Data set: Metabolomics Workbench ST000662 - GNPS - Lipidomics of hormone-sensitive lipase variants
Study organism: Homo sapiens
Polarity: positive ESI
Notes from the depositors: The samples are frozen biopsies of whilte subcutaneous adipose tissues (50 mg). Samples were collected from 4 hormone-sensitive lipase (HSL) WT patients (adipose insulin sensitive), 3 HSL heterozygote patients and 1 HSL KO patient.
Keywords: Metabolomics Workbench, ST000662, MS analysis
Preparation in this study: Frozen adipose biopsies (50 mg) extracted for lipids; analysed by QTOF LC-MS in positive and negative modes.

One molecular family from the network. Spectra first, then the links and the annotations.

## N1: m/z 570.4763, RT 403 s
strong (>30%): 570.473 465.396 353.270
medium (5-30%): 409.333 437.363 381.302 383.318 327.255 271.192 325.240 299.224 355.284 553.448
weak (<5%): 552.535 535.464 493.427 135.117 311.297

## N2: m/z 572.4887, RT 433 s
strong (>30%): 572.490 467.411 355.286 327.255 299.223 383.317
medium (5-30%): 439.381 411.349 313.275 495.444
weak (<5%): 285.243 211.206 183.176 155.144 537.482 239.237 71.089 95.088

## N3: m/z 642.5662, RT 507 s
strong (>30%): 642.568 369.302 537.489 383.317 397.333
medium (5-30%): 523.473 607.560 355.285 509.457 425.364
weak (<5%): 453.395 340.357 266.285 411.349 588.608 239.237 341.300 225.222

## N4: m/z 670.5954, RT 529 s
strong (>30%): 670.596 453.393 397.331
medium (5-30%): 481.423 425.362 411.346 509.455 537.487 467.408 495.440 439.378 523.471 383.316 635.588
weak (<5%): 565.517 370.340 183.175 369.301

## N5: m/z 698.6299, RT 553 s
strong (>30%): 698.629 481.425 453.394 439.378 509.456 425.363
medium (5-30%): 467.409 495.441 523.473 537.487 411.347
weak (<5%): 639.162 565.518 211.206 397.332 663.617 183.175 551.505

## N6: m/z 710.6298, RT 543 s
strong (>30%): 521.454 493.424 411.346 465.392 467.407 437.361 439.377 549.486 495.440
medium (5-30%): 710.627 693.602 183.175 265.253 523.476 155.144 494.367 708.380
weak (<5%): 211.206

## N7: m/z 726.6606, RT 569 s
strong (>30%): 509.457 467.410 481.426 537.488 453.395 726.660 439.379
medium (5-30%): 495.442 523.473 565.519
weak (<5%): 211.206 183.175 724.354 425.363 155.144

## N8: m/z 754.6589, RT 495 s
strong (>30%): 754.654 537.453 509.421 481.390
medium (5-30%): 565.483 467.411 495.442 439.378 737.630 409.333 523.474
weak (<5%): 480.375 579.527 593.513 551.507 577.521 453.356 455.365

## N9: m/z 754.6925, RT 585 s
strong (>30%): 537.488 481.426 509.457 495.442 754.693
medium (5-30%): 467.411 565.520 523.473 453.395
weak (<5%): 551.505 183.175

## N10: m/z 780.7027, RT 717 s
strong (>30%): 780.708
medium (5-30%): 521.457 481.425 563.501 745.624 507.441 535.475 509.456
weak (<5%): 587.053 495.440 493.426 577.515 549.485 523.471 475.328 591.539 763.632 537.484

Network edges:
N6 - N5: 12.000 (+C)
N6 - N4: 40.034 (+C3H4)
N6 - N1: 140.154 (+C10H20)
N6 - N2: 138.141 (+C10H18)
N7 - N5: 28.031 (+C2H4)
N9 - N5: 56.063 (+C4H8)
N8 - N5: 56.029 (+C3H4O)
N10 - N4: 110.107 (+C8H14)
N7 - N3: 84.094 (+C6H12)

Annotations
N6: triacylglycerol; TG 40:1; C43H80O6; [M+NH4]+. Sum composition; the individual chains are not resolved.
N5: triacylglycerol; TG 39:0; C42H80O6; [M+NH4]+.
N4: Level 3: TG 37:0 | C40H76O6 | [M+NH4]+.
N1: Likely formula C33H60O6 ([M+NH4]+, ion C33H64NO6+). Class: Glycerolipids.
N2: triacylglycerol; TG 30:0; C33H62O6; [M+NH4]+.
N7: Lipid: TG 41:0 (C44H84O6, [M+NH4]+).
N9: Level 3: TG 43:0 | C46H88O6 | [M+NH4]+.
N8: Ion formula probably C45H88NO7+.
N10: Likely formula C48H90O6 ([M+NH4]+, ion C48H94NO6+). Class: Glycerolipids.
N3: Level 3: TG 35:0 | C38H72O6 | [M+NH4]+. Sum composition; the individual chains are not resolved.
